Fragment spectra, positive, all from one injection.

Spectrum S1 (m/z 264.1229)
Main peaks [20-100%]: m/z 123.044 [C7H7O2+],159.080 [C11H11O+],176.107 [C11H14NO+ loss of C3H4O3],218.118 [C13H16NO2+ loss of CH2O2],222.112 [C12H16NO3+ loss of C2H2O]
Other peaks [0-20%]: m/z 95.086 [C7H11+],158.096 [C11H12N+],220.086,257.070,264.124 [precursor]
Annotation: Ion C14H18NO4+, likely [M+H]+ of C14H17NO4; structure open. Estimated probability 0.93. tR 3.6 min.

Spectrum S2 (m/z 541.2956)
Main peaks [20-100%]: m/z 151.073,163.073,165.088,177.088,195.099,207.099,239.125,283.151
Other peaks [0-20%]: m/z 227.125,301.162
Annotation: Not annotated. tR 3.6 min.

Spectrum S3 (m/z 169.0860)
Main peaks [20-100%]: m/z 127.039 [C6H7O3+ loss of C3H6],151.075 [C9H11O2+ loss of H2O],169.086 [precursor]
Other peaks [0-20%]: m/z 69.034 [C4H5O+],81.070 [C6H9+ loss of C3H4O3],85.028 [C4H5O2+ loss of C5H8O],109.065 [C7H9O+ loss of C2H4O2],123.080 [C8H11O+ loss of CH2O2],127.075 [C7H11O2+ loss of C2H2O],152.079
Annotation: Ion C9H13O3+, likely [M+H]+ of C9H12O3; structure open. Estimated probability 0.97. tR 3.6 min.
Structure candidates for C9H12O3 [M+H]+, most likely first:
  5-acetyl-2,6-dimethyl-2,3-dihydropyran-4-one, CC(=O)C1=C(C)OC(C)CC1=O (0.21)
  2-acetyl-3-hydroxy-5-methylcyclohex-2-en-1-one, CC(=O)C1=C(O)CC(C)CC1=O (0.12)
  none of these (0.67)

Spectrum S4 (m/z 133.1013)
Main peaks [20-100%]: m/z 91.054 [C7H7+ loss of C3H6],105.070 [C8H9+ loss of C2H4],133.101 [precursor]
Other peaks [0-20%]: m/z 55.055,79.054 [C6H7+ loss of C4H6],106.073,131.086
Annotation: Composition C10H13+; not identified further. Estimated probability 1.00. tR 3.6 min.

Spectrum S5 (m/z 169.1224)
Main peaks [20-100%]: m/z 107.086 [C8H11+ loss of C2H6O2],109.101 [C8H13+ loss of C2H4O2],127.039,133.101 [C10H13+ loss of 2 H2O],151.075,151.112 [C10H15O+ loss of H2O]
Other peaks [0-20%]: m/z 81.070 [C6H9+ loss of C4H8O2],85.028 [C4H5O2+ loss of C6H12],91.054 [C7H7+ loss of C3H10O2],105.070 [C8H9+ loss of C2H8O2]
Annotation: Composition C10H17O2+; not identified further. Estimated probability 1.00. tR 3.6 min.

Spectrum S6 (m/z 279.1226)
Main peaks [20-100%]: m/z 235.097 [C13H15O4+ loss of C2H4O],279.123 [precursor]
Other peaks [0-20%]: m/z 67.054 [C5H7+],81.070 [C6H9+],95.086 [C7H11+],109.101 [C8H13+],123.117 [C9H15+],189.091 [C12H13O2+ loss of C3H6O3],217.086 [C13H13O3+ loss of C2H6O2],236.100
Annotation: Ion C15H19O5+, likely [M+H]+ of C15H18O5; structure open. Estimated probability 0.97. tR 3.7 min.

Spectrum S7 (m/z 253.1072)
Main peaks [20-100%]: m/z 69.070 [C5H9+],113.060 [C6H9O2+],139.050,141.055 [C7H9O3+],177.091 [C11H13O2+ loss of C2H4O3],193.050 [C10H9O4+ loss of C3H8O],193.086 [C11H13O3+ loss of C2H4O2],209.081 [C11H13O4+ loss of C2H4O],235.097 [C13H15O4+ loss of H2O],253.109 [precursor]
Annotation: Composition C13H17O5+; not identified further. Estimated probability 1.00. tR 3.7 min.

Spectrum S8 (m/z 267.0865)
Main peaks [20-100%]: m/z 175.075 [C11H11O2+ loss of C2H4O4],177.055 [C10H9O3+ loss of C3H6O3],203.070 [C12H11O3+ loss of CH2O2 + H2O],207.065 [C11H11O4+ loss of C2H4O2],219.065 [C12H11O4+ loss of CH4O2],227.092,231.065 [C13H11O4+ loss of 2 H2O],245.047,249.076 [C13H13O5+ loss of H2O],267.086 [precursor]
Annotation: Composition C13H15O6+; not identified further. Estimated probability 1.00. tR 3.7 min.

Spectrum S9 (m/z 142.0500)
Main peaks [20-100%]: m/z 69.034 [C4H5O+ loss of C2H3NO2],97.101,115.039 [C5H7O3+ loss of HCN],125.023 [C6H5O3+ loss of NH3],142.050 [precursor]
Other peaks [0-20%]: m/z 81.070,97.028 [C5H5O2+ loss of CH3NO],97.065,100.039 [C4H6NO2+ loss of C2H2O],120.024
Annotation: Composition C6H8NO3+; not identified further. Estimated probability 0.99. tR 3.7 min.

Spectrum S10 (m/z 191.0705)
Main peaks [20-100%]: m/z 191.070 [precursor]
Other peaks [0-20%]: m/z 105.070 [C8H9+ loss of C3H2O3],135.080 [C9H11O+ loss of C2O2],139.982,149.060 [C9H9O2+ loss of C2H2O],151.112,163.075 [C10H11O2+ loss of CO],163.112,167.977,174.055
Annotation: Composition C11H11O3+; not identified further. Estimated probability 0.99. tR 3.7 min.

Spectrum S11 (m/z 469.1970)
Main peaks [20-100%]: m/z 118.065 [C8H8N+],158.096 [C11H12N+],164.071 [C9H10NO2+],187.075 [C12H11O2+],188.070 [C11H10NO2+],204.102 [C12H14NO2+],206.081 [C11H12NO3+],409.176 [C23H25N2O5+ loss of C2H4O2]
Other peaks [0-20%]: m/z 146.060 [C9H8NO+],169.065 [C12H9O+]
Annotation: Composition C25H29N2O7+; not identified further. Estimated probability 0.95. tR 3.7 min.

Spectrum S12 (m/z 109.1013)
Main peaks [20-100%]: m/z 67.054 [C5H7+ loss of C3H6],81.070 [C6H9+ loss of C2H4],87.004,109.101 [precursor]
Other peaks [0-20%]: m/z 53.039 [C4H5+ loss of C4H8],55.055 [C4H7+ loss of C4H6],77.999,79.054 [C6H7+ loss of C2H6],86.006,96.009
Annotation: Composition C8H13+; not identified further. Estimated probability 1.00. tR 3.7 min.

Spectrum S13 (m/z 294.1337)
Main peaks [20-100%]: m/z 86.060 [C4H8NO+],179.070 [C10H11O3+],191.107 [C12H15O2+],192.065 [C10H10NO3+],207.102 [C12H15O3+ loss of C3H5NO2],234.113 [C13H16NO3+ loss of C2H4O2],257.081,294.134 [precursor]
Other peaks [0-20%]: m/z 135.080 [C9H11O+],235.096 [C13H15O4+ loss of C2H5NO]
Annotation: Composition C15H20NO5+; not identified further. Estimated probability 1.00. tR 3.8 min.

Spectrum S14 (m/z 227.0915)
Main peaks [20-100%]: m/z 151.075 [C9H11O2+ loss of C2H4O3],183.065 [C9H11O4+ loss of C2H4O],227.091 [precursor]
Other peaks [0-20%]: m/z 56.965,97.991,123.044 [C7H7O2+],141.055 [C7H9O3+ loss of C4H6O2],165.055 [C9H9O3+ loss of C2H6O2],167.070 [C9H11O3+ loss of C2H4O2],209.081 [C11H13O4+ loss of H2O]
Annotation: Ion C11H15O5+, likely [M+H]+ of C11H14O5; structure open. Estimated probability 0.98. tR 3.8 min.
Structure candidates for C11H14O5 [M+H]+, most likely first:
  pyrenocine B, COc1cc(=O)oc(C)c1C(=O)CC(C)O (0.21)
  Isochlamydosporol, COc1cc(=O)oc2c1C(O)OC(C)C2C (0.09)
  none of these (0.70)

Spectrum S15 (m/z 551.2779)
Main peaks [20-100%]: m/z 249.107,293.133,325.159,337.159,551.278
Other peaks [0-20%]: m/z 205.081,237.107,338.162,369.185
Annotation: Not annotated. tR 3.8 min.

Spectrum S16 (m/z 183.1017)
Main peaks [20-100%]: m/z 151.075 [C9H11O2+ loss of CH4O],183.102 [precursor]
Other peaks [0-20%]: m/z 72.081,100.076,111.044 [C6H7O2+ loss of C4H8O],113.964,123.044 [C7H7O2+ loss of C3H8O],125.060 [C7H9O2+ loss of C3H6O],139.075 [C8H11O2+ loss of C2H4O],165.091 [C10H13O2+ loss of H2O]
Annotation: Ion C10H15O3+, likely [M+H]+ of C10H14O3; structure open. Estimated probability 0.95. tR 3.8 min.

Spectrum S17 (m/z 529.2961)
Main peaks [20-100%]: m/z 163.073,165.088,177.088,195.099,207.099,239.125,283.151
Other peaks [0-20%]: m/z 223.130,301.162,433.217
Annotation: Unknown. tR 3.8 min.

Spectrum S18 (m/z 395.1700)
Main peaks [20-100%]: m/z 215.143 [C15H19O+],243.138 [C16H19O2+],267.138 [C18H19O2+],271.133 [C17H19O3+],285.149 [C18H21O3+],295.133 [C19H19O3+],313.144 [C19H21O4+ loss of CH6O4],341.138 [C20H21O5+ loss of 3 H2O],355.115,359.149 [C20H23O6+ loss of 2 H2O]
Annotation: Ion C20H27O8+, likely [M+H]+ of C20H26O8; structure open. Estimated probability 0.97. tR 3.8 min.

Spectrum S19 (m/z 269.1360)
Main peaks [20-100%]: m/z 163.073 [C8H12NaO2+],177.088 [C9H14NaO2+ loss of C3H8O3],207.099 [C10H16NaO3+ loss of C2H6O2]
Other peaks [0-20%]: m/z 164.077,178.092,209.081
Annotation: Composition C12H22NaO5+; not identified further. Another ion of the same compound would help confirm this. Estimated probability 0.92. tR 3.8 min.

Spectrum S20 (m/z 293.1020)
Main peaks [20-100%]: m/z 257.081 [C15H13O4+ loss of 2 H2O],275.091 [C15H15O5+ loss of H2O]
Other peaks [0-20%]: m/z 137.060,197.060 [C13H9O2+ loss of C2H8O4],201.091 [C13H13O2+ loss of C2H4O4],213.091 [C14H13O2+ loss of CH4O4],229.086 [C14H13O3+ loss of CH2O2 + H2O],239.070 [C15H11O3+ loss of 3 H2O],258.084,293.101 [precursor]
Annotation: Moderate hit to Altenuene, COc1cc(O)c2c(c1)C1=CC(O)C(O)CC1(C)OC2=O; C15H16O6 as [M+H]+. The formula is firmer than the structure. tR 3.8 min.

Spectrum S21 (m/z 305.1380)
Main peaks [20-100%]: m/z 113.060 [C6H9O2+],189.055 [C11H9O3+]
Other peaks [0-20%]: m/z 114.063,158.096,176.107,190.058,191.070 [C11H11O3+],233.081 [C13H13O4+ loss of C4H8O],287.128 [C17H19O4+ loss of H2O],287.164
Annotation: Ion C17H21O5+, likely [M+H]+ of C17H20O5; structure open. Estimated probability 0.72. tR 3.9 min.

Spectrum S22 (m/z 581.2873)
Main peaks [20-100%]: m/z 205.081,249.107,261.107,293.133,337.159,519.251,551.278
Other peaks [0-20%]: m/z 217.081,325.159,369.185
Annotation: Unknown. tR 3.9 min.

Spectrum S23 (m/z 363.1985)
Main peaks [20-100%]: m/z 163.073 [C6H7N6+],177.088 [C7H9N6+],207.099,225.109,239.125,269.136 [C10H17N6O3+ loss of C3H10O3]
Other peaks [0-20%]: m/z 123.117 [C9H15+],208.102,283.151 [C11H19N6O3+ loss of C2H8O3],287.146 [C10H19N6O4+ loss of C3H8O2]
Annotation: Ion C13H27N6O6+, likely [M+H]+ of C13H26N6O6; structure open. Estimated probability 0.93. tR 3.9 min.
Structure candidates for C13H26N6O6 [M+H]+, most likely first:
  COCN(CO)c1nc(N(CO)COC)nc(N(COC)COC)n1 (0.46)
  COCN(COC)c1nc(N(CO)CO)nc(N(COC)COC)n1 (0.23)
  none of these (0.31)

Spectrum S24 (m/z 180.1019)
Main peaks [20-100%]: m/z 80.049 [C5H6N+],120.044 [C7H6NO+ loss of C3H8O],149.060 [C9H9O2+ loss of CH5N],180.102 [precursor]
Other peaks [0-20%]: m/z 56.965,101.060 [C5H9O2+ loss of C5H5N],121.065 [C8H9O+ loss of C2H5NO],135.081 [C9H11O+ loss of CH3NO],150.091 [C9H12NO+ loss of CH2O],163.075 [C10H11O2+ loss of NH3]
Annotation: Composition C10H14NO2+; not identified further. Estimated probability 0.99. tR 3.9 min.

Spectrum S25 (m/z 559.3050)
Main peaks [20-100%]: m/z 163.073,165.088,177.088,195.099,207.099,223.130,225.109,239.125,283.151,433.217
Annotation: Unknown. tR 3.9 min.

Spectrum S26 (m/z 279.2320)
Main peaks [20-100%]: m/z 67.054 [C5H7+],81.070 [C6H9+],95.086 [C7H11+],109.101 [C8H13+],123.117 [C9H15+],149.023,279.232 [precursor]
Other peaks [0-20%]: m/z 69.070 [C5H9+],121.101 [C9H13+],137.133 [C10H17+]
Annotation: Composition C18H31O2+; not identified further. Class: Fatty Acyls. May be an in-source fragment. Estimated probability 1.00. tR 3.9 min.

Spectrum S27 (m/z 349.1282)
Main peaks [20-100%]: m/z 107.086 [C8H11+],163.074,181.086 [C10H13O3+],199.097 [C10H15O4+],285.113 [C17H17O4+ loss of CH2O2 + H2O],313.107 [C18H17O5+ loss of 2 H2O],331.118 [C18H19O6+ loss of H2O]
Other peaks [0-20%]: m/z 95.086 [C7H11+],135.081 [C9H11O+],261.076 [C14H13O5+ loss of C4H8O2]
Annotation: Ion C18H21O7+, likely [M+H]+ of C18H20O7; structure open. Estimated probability 0.92. tR 3.9 min.

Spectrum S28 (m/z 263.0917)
Main peaks [20-100%]: m/z 245.081 [C14H13O4+ loss of H2O],263.092 [precursor]
Other peaks [0-20%]: m/z 67.054 [C5H7+],81.070 [C6H9+],95.086 [C7H11+],109.101,217.086 [C13H13O3+ loss of CH2O2],233.045 [C12H9O5+ loss of C2H6],245.154,245.226
Annotation: Composition C14H15O5+; not identified further. Estimated probability 0.99. tR 4.0 min.

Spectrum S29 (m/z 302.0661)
Main peaks [20-100%]: m/z 163.073,284.055 [C15H10NO5+ loss of H2O],302.066 [precursor]
Other peaks [0-20%]: m/z 177.088,195.099,207.099,228.065 [C13H10NO3+ loss of C2H2O3],256.060 [C14H10NO4+ loss of CH2O2],261.076,285.059
Annotation: Ion C15H12NO6+, likely [M+H]+ of C15H11NO6; structure open. Estimated probability 0.94. tR 4.0 min.

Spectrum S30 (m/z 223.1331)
Main peaks [20-100%]: m/z 57.070 [C4H9+],109.065 [C7H9O+],149.060 [C9H9O2+ loss of C4H10O],159.969,181.122 [C11H17O2+ loss of C2H2O],183.102 [C10H15O3+ loss of C3H4],205.086,205.122 [C13H17O2+ loss of H2O],223.131 [precursor]
Other peaks [0-20%]: m/z 141.959
Annotation: Composition C13H19O3+; not identified further. Estimated probability 1.00. tR 4.0 min.

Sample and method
Sample origin: Alternaria
Mass spectrometer: Q Exactive
Run details: extract: ethyl acetate; method: C18 reverse phase, positive ESI, Q Exactive; material: fungal culture extract; time: 3 weeks
Dataset: Chemical and Genetic Fungal Diversity
Repository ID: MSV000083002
